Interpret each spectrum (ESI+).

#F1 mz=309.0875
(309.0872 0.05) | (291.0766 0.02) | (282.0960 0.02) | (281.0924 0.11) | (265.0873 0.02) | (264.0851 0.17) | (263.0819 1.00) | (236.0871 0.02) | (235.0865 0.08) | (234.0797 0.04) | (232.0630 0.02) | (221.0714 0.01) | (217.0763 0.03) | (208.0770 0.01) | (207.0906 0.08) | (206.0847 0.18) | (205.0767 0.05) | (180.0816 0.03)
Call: Composition C17H13N2O4+; not identified further. Confidence 1.00. Observed at 272 s.
Fragment ions: 205.0767 C14H9N2+ (loss of C3H4O4); 206.0847 C14H10N2+•; 235.0865 C15H11N2O+ (loss of C2H2O3); 263.0819 C16H11N2O2+ (loss of CH2O2); 281.0924 C16H13N2O3+ (loss of CO); 309.0872 C17H13N2O4+ (precursor)

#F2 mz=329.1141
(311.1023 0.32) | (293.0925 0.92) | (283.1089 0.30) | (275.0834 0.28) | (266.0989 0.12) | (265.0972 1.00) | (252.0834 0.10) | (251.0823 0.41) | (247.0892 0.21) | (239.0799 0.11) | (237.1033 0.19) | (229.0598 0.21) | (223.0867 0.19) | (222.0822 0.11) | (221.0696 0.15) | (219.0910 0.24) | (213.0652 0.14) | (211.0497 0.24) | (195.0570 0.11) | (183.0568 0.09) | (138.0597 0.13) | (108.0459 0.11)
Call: C17H17N2O5+; most likely C17H16N2O5 as [M+H]+. No structure assigned. Confidence 0.98. Observed at 275 s.
Fragment ions: 183.0568 C11H7N2O+ (loss of C6H10O4); 195.0570 C12H7N2O+ (loss of C5H10O4); 221.0696 C11H11NO4+•; 223.0867 C14H11N2O+ (loss of C3H6O4); 237.1033 C15H13N2O+ (loss of C2H4O4); 239.0799 C11H13NO5+•; 251.0823 C15H11N2O2+ (loss of C2H6O3); 265.0972 C16H13N2O2+ (loss of CH2O2 + H2O); 275.0834 C17H11N2O2+ (loss of 3 H2O); 283.1089 C16H15N2O3+ (loss of CH2O2); 293.0925 C17H13N2O3+ (loss of 2 H2O); 311.1023 C17H15N2O4+ (loss of H2O)
Chance of each structure for C17H16N2O5 [M+H]+: 0.17 O=C(O)c1cc2c([nH]c3ccccc32)c(C(=O)CCC(O)CO)n1 (in silico); 0.83 something else

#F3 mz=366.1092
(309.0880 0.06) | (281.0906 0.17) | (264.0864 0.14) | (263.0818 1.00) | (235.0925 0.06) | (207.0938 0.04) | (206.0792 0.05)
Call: C19H16N3O5+; most likely C19H15N3O5 as [M+H]+. No structure assigned. Confidence 0.96. Observed at 291 s.
Fragment ions: 263.0818 C16H11N2O2+ (loss of C3H5NO3); 309.0880 C17H13N2O4+ (loss of C2H3NO)
Chance of each structure for C19H15N3O5 [M+H]+: 0.18 O=C(O)CNC(=O)c1cc2c([nH]c3ccccc32)c(-c2ccc(CO)o2)n1 (in silico); 0.82 something else

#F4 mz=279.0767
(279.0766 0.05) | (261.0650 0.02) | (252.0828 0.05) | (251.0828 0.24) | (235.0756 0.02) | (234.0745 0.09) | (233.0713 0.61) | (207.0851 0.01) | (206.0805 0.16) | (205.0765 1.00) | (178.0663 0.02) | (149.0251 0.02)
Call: C16H11N2O3+; most likely C16H10N2O3 as [M+H]+. No structure assigned. Confidence 0.99. Observed at 307 s.
Fragment ions: 205.0765 C14H9N2+ (loss of C2H2O3); 233.0713 C15H9N2O+ (loss of CH2O2); 251.0828 C15H11N2O2+ (loss of CO); 279.0766 C16H11N2O3+ (precursor)
Chance of each structure for C16H10N2O3 [M+H]+: 0.17 1-(furan-3-yl)-9H-pyrido[3,4-b]indole-3-carboxylic acid, O=C(O)c1cc2c([nH]c3ccccc32)c(-c2ccoc2)n1; 0.15 Dehydroxymethylflazine, O=C(O)c1cc2c([nH]c3ccccc32)c(-c2ccco2)n1; 0.68 something else

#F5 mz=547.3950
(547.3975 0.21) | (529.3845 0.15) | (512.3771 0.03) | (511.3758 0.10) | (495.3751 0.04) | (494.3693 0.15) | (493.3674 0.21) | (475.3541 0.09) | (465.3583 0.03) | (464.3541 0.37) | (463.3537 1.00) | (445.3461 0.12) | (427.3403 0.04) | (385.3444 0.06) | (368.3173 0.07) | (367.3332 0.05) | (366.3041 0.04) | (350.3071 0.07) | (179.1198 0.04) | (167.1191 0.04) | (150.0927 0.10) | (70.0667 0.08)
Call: C28H55N2O8+; most likely C28H54N2O8 as [M+H]+. No structure assigned. Confidence 0.91. Observed at 307 s.
Fragment ions: 150.0927 C9H12NO+; 167.1191 C9H15N2O+; 350.3071 C22H40NO2+ (loss of C6H15NO6); 367.3332 C22H43N2O2+ (loss of C6H12O6); 368.3173 C22H42NO3+ (loss of C6H13NO5); 385.3444 C22H45N2O3+ (loss of C6H10O5); 445.3461 C27H45N2O3+ (loss of CH10O5); 463.3537 C27H47N2O4+ (loss of CH8O4); 475.3541 C28H47N2O4+ (loss of H8O4); 493.3674 C28H49N2O5+ (loss of 3 H2O); 494.3693 C25H52NO8+ (loss of C3H3N); 511.3758 C28H51N2O6+ (loss of 2 H2O); 529.3845 C28H53N2O7+ (loss of H2O); 547.3975 C28H55N2O8+ (precursor)

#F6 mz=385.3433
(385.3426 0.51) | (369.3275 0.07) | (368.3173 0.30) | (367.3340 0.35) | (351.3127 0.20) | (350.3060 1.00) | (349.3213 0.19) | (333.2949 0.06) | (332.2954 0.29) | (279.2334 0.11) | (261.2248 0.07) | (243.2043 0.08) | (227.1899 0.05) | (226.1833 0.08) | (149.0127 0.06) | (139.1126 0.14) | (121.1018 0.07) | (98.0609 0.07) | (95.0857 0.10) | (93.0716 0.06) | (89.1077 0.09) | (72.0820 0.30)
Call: C22H45N2O3+; most likely C22H44N2O3 as [M+H]+. No structure assigned. Confidence 0.98. Observed at 315 s.
Fragment ions: 72.0820 C4H10N+; 89.1077 C4H13N2+; 95.0857 C7H11+; 98.0609 C5H8NO+; 121.1018 C9H13+; 139.1126 C9H15O+; 332.2954 C22H38NO+ (loss of 2 H2O + NH3); 349.3213 C22H41N2O+ (loss of 2 H2O); 350.3060 C22H40NO2+ (loss of H2O + NH3); 367.3340 C22H43N2O2+ (loss of H2O); 368.3173 C22H42NO3+ (loss of NH3); 385.3426 C22H45N2O3+ (precursor)

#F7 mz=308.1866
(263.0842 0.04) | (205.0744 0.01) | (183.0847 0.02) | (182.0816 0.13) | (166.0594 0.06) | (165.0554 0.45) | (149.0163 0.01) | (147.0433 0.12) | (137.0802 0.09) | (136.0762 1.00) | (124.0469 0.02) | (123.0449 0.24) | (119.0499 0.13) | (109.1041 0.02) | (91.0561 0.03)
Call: Putatively Tyr-C8:0 (C17H25NO4, [M+H]+): CCCCCCCC(=O)NC(Cc1ccc(O)cc1)C(=O)O. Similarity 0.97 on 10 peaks. Observed at 317 s.
Fragment ions: 119.0499 C8H7O+ (loss of C9H19NO3); 123.0449 C7H7O2+ (loss of C10H19NO2); 136.0762 C8H10NO+ tyrosine immonium; 165.0554 C9H9O3+ (loss of C8H17NO); 182.0816 C9H12NO3+ (loss of C8H14O)

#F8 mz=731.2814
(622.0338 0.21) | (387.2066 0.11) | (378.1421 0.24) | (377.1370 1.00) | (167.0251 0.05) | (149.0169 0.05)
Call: Unassigned. Observed at 328 s.

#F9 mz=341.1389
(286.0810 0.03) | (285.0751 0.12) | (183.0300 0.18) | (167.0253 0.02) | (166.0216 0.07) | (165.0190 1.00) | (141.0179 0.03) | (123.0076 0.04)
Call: [M+H]+, C20H20O5, Oc1ccc(C2CC(=O)c3c(cc(O)c(CC=C(C)C)c3O)O2)cc1, 6-Prenylnaringenin [level 2] The spectrum does not separate it from 8-Prenylnaringenin (CC(C)=CCc1c(O)cc(O)c2c1OC(c1ccc(O)cc1)CC2=O). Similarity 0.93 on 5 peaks. Observed at 389 s.
Fragment ions: 141.0179 C6H5O4+; 165.0190 C8H5O4+ (loss of C12H16O); 183.0300 C8H7O5+ (loss of C12H14)

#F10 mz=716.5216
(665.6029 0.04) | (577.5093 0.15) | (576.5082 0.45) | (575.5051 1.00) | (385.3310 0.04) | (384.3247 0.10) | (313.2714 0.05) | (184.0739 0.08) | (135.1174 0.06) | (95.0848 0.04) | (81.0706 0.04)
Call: Composition C39H75NO8P+; not identified further. Confidence 1.00. Observed at 575 s.
Fragment ions: 81.0706 C6H9+; 135.1174 C10H15+; 184.0739 C5H15NO4P+; 575.5051 C37H67O4+ (loss of C2H8NO4P)

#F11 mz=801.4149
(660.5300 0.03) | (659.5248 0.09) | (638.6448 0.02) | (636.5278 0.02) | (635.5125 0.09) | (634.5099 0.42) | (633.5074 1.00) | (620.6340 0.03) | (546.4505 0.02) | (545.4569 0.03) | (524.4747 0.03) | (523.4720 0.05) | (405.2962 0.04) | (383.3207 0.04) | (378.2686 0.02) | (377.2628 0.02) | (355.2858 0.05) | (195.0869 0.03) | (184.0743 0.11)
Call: Unassigned. Observed at 633 s.

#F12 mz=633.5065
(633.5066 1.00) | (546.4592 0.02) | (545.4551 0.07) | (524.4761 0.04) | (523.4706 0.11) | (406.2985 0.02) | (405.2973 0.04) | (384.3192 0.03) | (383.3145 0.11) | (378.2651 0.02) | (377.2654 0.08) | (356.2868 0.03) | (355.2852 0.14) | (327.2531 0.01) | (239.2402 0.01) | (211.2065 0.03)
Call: C37H70NaO6+; most likely C37H70O6 as [M+Na]+. No structure assigned. Class: Glycerolipids. Confidence 1.00. Observed at 636 s.
Fragment ions: 211.2065 C14H27O+; 355.2852 C21H39O4+; 383.3145 C21H44NaO4+; 405.2973 C23H42NaO4+; 523.4706 C31H64NaO4+ (loss of C6H6O2); 545.4551 C33H62NaO4+ (loss of C4H8O2); 633.5066 C37H70NaO6+ (precursor)

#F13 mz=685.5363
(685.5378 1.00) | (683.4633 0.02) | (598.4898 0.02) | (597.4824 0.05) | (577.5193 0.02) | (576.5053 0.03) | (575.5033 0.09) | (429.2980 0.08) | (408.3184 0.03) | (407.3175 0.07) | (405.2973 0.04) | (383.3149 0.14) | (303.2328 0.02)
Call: Tentative composition C41H74NaO6+. Observed at 657 s.
Fragment ions: 303.2328 C20H31O2+; 405.2973 C23H42NaO4+; 407.3175 C25H43O4+; 429.2980 C25H42NaO4+; 685.5378 C41H74NaO6+ (precursor)

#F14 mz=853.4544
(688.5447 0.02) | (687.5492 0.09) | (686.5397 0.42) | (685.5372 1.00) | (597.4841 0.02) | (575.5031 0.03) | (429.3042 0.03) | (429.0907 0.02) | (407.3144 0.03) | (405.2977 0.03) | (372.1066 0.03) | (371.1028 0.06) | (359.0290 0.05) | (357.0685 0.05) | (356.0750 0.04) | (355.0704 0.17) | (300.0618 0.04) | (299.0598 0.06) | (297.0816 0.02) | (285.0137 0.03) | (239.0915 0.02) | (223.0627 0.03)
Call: No confident match or formula. Observed at 657 s.

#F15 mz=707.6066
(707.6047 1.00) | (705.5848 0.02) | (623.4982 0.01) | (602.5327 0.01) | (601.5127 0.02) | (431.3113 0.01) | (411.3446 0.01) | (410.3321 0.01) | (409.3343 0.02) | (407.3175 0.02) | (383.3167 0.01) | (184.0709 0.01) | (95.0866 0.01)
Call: No annotation. Observed at 664 s.

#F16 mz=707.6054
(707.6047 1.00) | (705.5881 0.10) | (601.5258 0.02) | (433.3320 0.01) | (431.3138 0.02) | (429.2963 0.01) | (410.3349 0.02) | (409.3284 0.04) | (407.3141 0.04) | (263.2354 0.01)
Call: Unknown. Observed at 665 s.

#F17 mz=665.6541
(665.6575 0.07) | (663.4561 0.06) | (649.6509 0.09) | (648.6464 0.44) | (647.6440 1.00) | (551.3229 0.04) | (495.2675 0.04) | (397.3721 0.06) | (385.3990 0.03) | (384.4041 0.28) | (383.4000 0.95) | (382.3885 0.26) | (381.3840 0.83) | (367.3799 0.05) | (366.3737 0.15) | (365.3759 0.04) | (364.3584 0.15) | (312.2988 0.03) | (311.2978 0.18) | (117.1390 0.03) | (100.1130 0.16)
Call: C42H85N2O3+; most likely C42H84N2O3 as [M+H]+. No structure assigned. Class: Fatty Acyls. Confidence 0.99. Observed at 679 s.
Fragment ions: 100.1130 C6H14N+; 364.3584 C24H46NO+; 366.3737 C24H48NO+; 381.3840 C24H49N2O+; 383.4000 C24H51N2O+; 647.6440 C42H83N2O2+ (loss of H2O); 665.6575 C42H85N2O3+ (precursor)
Chance of each structure for C42H84N2O3 [M+H]+: 0.19 CCCCCCCCCCCCCCCCCC(=O)NCCCCCCNC(=O)CCCCCCCCCCC(O)CCCCCC (in silico); 0.81 something else

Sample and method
Source given for the study: food metagenome
Mass spectrometer: maXis
Material: Swafford mystery beer 2
Beverage category: grain/grass
Extract: ethanol extraction
Method: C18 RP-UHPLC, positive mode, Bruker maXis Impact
Dataset: GFOP beverage
Tags: food, beverage
Accession: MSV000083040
